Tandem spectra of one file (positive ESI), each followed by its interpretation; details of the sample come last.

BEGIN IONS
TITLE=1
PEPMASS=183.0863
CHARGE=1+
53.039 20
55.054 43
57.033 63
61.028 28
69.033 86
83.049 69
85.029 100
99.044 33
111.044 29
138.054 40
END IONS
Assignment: Ion C6H15O6+, likely [M+H]+ of C6H14O6; structure open. It comes off at 52 s.
Structure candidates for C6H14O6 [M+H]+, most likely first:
Mannitol, OCC(O)C(O)C(O)C(O)CO, p=0.23
3-[(1S)-1,2-dihydroxyethoxy]butane-1,2,4-triol, OCC(O)OC(CO)C(O)CO, p=0.04
none of these, p=0.73
Fragment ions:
m/z 53.039 C4H5+
m/z 55.054 C4H7+
m/z 57.033 C3H5O+
m/z 61.028 C2H5O2+
m/z 69.033 C4H5O+
m/z 83.049 C5H7O+
m/z 85.029 C4H5O2+ (loss of C2H10O4)
m/z 99.044 C5H7O2+ (loss of CH8O4)
m/z 111.044 C6H7O2+ (loss of H8O4)

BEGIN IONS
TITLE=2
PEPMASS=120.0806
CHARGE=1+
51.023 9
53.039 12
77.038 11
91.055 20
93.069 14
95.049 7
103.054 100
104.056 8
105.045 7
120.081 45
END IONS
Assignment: Ion formula C8H10N+; adduct and structure open. It comes off at 59 s.
Fragment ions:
m/z 51.023 C4H3+ (loss of C4H7N)
m/z 53.039 C4H5+ (loss of C4H5N)
m/z 77.038 C6H5+ (loss of C2H5N)
m/z 91.055 C7H7+ (loss of CH3N)
m/z 93.069 C7H9+ (loss of HCN)
m/z 103.054 C8H7+ (loss of NH3)
m/z 120.081 C8H10N+ (precursor)

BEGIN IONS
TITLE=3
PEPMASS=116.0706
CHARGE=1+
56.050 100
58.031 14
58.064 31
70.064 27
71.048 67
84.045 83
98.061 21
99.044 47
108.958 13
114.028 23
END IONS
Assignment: Ion C5H10NO2+, likely [M+H]+ of C5H9NO2; structure open. It comes off at 62 s.
Structure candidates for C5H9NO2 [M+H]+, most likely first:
2-methoxy-3,4-dihydro-2H-pyrrol-5-ol, COC1CCC(O)=N1, p=0.05
methyl (E)-4-aminobut-2-enoate, COC(=O)C=CCN, p=0.05
none of these, p=0.90
Fragment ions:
m/z 56.050 C3H6N+ (loss of C2H4O2)
m/z 71.048 C4H7O+ (loss of CH3NO)
m/z 84.045 C4H6NO+ (loss of CH4O)
m/z 98.061 C5H8NO+ (loss of H2O)
m/z 99.044 C5H7O2+ (loss of NH3)

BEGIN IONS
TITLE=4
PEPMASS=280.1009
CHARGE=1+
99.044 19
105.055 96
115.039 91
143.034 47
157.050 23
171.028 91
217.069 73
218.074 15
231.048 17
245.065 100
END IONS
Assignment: Ion C10H18NO8+, likely [M+NH4]+ of C10H14O8; structure open. It comes off at 223 s.
Fragment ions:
m/z 99.044 C5H7O2+
m/z 105.055 C4H9O3+
m/z 115.039 C5H7O3+
m/z 143.034 C6H7O4+
m/z 157.050 C7H9O4+
m/z 171.028 C7H7O5+
m/z 217.069 C9H13O6+ (loss of CH5NO2)
m/z 245.065 C10H13O7+ (loss of H2O + NH3)

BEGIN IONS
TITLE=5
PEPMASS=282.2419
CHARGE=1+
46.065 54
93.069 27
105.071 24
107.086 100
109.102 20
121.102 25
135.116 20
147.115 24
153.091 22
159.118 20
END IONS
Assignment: Ion formula C17H32NO2+; adduct and structure open. It comes off at 421 s.
Fragment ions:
m/z 46.065 C2H8N+
m/z 93.069 C7H9+
m/z 105.071 C8H9+
m/z 107.086 C8H11+
m/z 121.102 C9H13+
m/z 135.116 C10H15+
m/z 153.091 C9H13O2+

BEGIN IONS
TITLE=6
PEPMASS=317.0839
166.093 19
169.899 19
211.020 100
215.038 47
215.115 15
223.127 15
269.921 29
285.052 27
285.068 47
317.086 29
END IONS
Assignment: No confident match or formula. It comes off at 422 s.

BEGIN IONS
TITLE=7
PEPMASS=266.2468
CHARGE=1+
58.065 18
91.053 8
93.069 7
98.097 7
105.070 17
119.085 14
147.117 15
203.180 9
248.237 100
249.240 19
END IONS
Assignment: Ion formula C17H32NO+; adduct and structure open. It comes off at 443 s.
Fragment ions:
m/z 58.065 C3H8N+
m/z 91.053 C7H7+
m/z 93.069 C7H9+
m/z 98.097 C6H12N+
m/z 105.070 C8H9+
m/z 119.085 C9H11+
m/z 203.180 C15H23+ (loss of C2H9NO)
m/z 248.237 C17H30N+ (loss of H2O)

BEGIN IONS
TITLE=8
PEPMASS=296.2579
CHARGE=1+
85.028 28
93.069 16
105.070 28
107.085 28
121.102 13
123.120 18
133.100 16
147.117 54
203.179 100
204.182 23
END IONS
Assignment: Ion formula C18H34NO2+; adduct and structure open. It comes off at 447 s.
Fragment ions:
m/z 85.028 C4H5O2+
m/z 93.069 C7H9+
m/z 105.070 C8H9+
m/z 107.085 C8H11+
m/z 121.102 C9H13+
m/z 133.100 C10H13+
m/z 147.117 C11H15+
m/z 203.179 C15H23+ (loss of C3H11NO2)

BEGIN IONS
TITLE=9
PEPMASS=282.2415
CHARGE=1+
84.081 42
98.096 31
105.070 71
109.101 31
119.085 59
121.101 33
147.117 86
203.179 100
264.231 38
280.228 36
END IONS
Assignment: Ion formula C17H32NO2+; adduct and structure open. It comes off at 451 s.
Fragment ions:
m/z 84.081 C5H10N+
m/z 98.096 C6H12N+
m/z 105.070 C8H9+
m/z 109.101 C8H13+
m/z 119.085 C9H11+
m/z 121.101 C9H13+
m/z 147.117 C11H15+
m/z 203.179 C15H23+ (loss of C2H9NO2)
m/z 264.231 C17H30NO+ (loss of H2O)

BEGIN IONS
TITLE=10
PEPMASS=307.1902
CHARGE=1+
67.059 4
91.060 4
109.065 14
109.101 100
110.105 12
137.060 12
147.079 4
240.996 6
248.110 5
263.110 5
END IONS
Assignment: Ion formula C18H27O4+; adduct and structure open. It comes off at 456 s.
Fragment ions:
m/z 109.065 C7H9O+
m/z 109.101 C8H13+
m/z 137.060 C8H9O2+
m/z 147.079 C10H11O+

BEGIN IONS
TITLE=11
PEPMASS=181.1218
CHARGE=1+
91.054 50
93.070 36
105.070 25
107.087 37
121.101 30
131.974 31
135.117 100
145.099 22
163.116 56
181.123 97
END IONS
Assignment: Ion C11H17O2+, likely [M+H]+ of C11H16O2; structure open. It comes off at 481 s.
Structure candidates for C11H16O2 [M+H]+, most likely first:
Dihydroactinidiolide, CC1(C)CCCC2(C)OC(=O)C=C12, p=0.13
none of these, p=0.87
Fragment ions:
m/z 91.054 C7H7+ (loss of C4H10O2)
m/z 93.070 C7H9+ (loss of C4H8O2)
m/z 105.070 C8H9+ (loss of C3H8O2)
m/z 121.101 C9H13+ (loss of C2H4O2)
m/z 135.117 C10H15+ (loss of CH2O2)
m/z 181.123 C11H17O2+ (precursor)

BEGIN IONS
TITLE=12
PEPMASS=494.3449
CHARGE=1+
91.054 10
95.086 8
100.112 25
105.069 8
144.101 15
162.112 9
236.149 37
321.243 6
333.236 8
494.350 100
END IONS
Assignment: Level 3: LDGTS 18:4 | C28H47NO6 | [M+H]+. It comes off at 519 s.
Fragment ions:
m/z 91.054 C7H7+
m/z 95.086 C7H11+
m/z 100.112 C6H14N+
m/z 105.069 C8H9+
m/z 162.112 C7H16NO3+
m/z 236.149 C10H22NO5+
m/z 321.243 C20H33O3+

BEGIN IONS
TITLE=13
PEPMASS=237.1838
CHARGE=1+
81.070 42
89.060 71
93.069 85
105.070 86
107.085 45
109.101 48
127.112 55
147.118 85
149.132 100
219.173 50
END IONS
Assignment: Ion formula C15H25O2+; adduct and structure open. It comes off at 527 s.
Fragment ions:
m/z 81.070 C6H9+
m/z 93.069 C7H9+
m/z 105.070 C8H9+
m/z 107.085 C8H11+
m/z 109.101 C8H13+
m/z 127.112 C8H15O+
m/z 149.132 C11H17+ (loss of C4H8O2)
m/z 219.173 C15H23O+ (loss of H2O)

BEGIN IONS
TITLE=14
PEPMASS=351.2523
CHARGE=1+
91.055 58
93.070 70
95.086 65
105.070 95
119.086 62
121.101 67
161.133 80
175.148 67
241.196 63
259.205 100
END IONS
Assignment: Ion formula C21H35O4+; adduct and structure open. It comes off at 544 s.
Fragment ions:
m/z 91.055 C7H7+
m/z 93.070 C7H9+
m/z 95.086 C7H11+
m/z 105.070 C8H9+
m/z 119.086 C9H11+
m/z 121.101 C9H13+
m/z 161.133 C12H17+
m/z 175.148 C13H19+
m/z 241.196 C18H25+
m/z 259.205 C18H27O+ (loss of C3H8O3)

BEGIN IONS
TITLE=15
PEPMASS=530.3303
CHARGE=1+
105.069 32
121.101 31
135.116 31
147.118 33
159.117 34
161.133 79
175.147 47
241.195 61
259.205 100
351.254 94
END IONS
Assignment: Ion formula C27H48NO9+; adduct and structure open. It comes off at 546 s.
Fragment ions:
m/z 105.069 C8H9+
m/z 121.101 C9H13+
m/z 135.116 C10H15+
m/z 147.118 C11H15+
m/z 159.117 C12H15+
m/z 161.133 C12H17+
m/z 175.147 C13H19+
m/z 241.195 C18H25+
m/z 259.205 C18H27O+
m/z 351.254 C21H35O4+

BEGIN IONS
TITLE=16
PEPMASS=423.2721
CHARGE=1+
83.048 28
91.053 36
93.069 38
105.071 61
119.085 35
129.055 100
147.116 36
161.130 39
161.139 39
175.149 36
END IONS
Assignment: Ion formula C24H39O6+; adduct and structure open. It comes off at 554 s.
Fragment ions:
m/z 83.048 C5H7O+
m/z 91.053 C7H7+
m/z 93.069 C7H9+
m/z 105.071 C8H9+
m/z 119.085 C9H11+
m/z 129.055 C6H9O3+
m/z 147.116 C11H15+
m/z 175.149 C13H19+

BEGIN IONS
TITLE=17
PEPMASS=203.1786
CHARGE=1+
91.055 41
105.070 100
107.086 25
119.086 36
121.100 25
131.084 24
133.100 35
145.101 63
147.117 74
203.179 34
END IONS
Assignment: Ion formula C15H23+; adduct and structure open. It comes off at 563 s.
Fragment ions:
m/z 91.055 C7H7+
m/z 105.070 C8H9+ (loss of C7H14)
m/z 107.086 C8H11+ (loss of C7H12)
m/z 119.086 C9H11+ (loss of C6H12)
m/z 121.100 C9H13+ (loss of C6H10)
m/z 145.101 C11H13+ (loss of C4H10)
m/z 147.117 C11H15+ (loss of C4H8)
m/z 203.179 C15H23+ (precursor)

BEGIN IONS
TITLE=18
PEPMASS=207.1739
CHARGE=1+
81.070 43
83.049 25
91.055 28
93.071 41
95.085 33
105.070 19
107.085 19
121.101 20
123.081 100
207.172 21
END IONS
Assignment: Ion formula C14H23O+; adduct and structure open. It comes off at 575 s.
Fragment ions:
m/z 81.070 C6H9+
m/z 83.049 C5H7O+
m/z 91.055 C7H7+
m/z 95.085 C7H11+
m/z 105.070 C8H9+
m/z 107.085 C8H11+
m/z 121.101 C9H13+ (loss of C5H10O)
m/z 123.081 C8H11O+ (loss of C6H12)
m/z 207.172 C14H23O+ (precursor)

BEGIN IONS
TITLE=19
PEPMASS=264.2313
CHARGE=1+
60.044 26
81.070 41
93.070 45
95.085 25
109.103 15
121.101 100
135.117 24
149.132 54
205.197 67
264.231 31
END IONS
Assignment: Ion formula C17H30NO+; adduct and structure open. Likely class: Prenol lipids. It comes off at 577 s.
Structure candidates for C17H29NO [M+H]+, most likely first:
CC(=O)NC1(C)CCC(C(C)=CC=CC(C)C)CC1, p=0.16
CC(=O)NC(C)(CCC=C(C)C)C1CC=C(C)CC1 (in silico), p=0.06
CC(=O)NC12CCCC(C)(CCC3C1CC3(C)C)C2, p=0.04
none of these, p=0.74
Fragment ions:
m/z 60.044 C2H6NO+
m/z 81.070 C6H9+
m/z 93.070 C7H9+
m/z 95.085 C7H11+
m/z 121.101 C9H13+
m/z 135.117 C10H15+
m/z 149.132 C11H17+
m/z 264.231 C17H30NO+ (precursor)

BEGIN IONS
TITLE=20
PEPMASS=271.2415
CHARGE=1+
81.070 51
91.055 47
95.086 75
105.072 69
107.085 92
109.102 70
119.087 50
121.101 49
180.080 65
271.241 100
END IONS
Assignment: Ion formula C20H31+; adduct and structure open. It comes off at 594 s.
Fragment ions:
m/z 81.070 C6H9+
m/z 91.055 C7H7+
m/z 95.086 C7H11+
m/z 107.085 C8H11+
m/z 109.102 C8H13+
m/z 121.101 C9H13+
m/z 271.241 C20H31+ (precursor)

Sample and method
Species: Dictyotales
Acquired on: UHPLC-ESI-MS qTof
Preparation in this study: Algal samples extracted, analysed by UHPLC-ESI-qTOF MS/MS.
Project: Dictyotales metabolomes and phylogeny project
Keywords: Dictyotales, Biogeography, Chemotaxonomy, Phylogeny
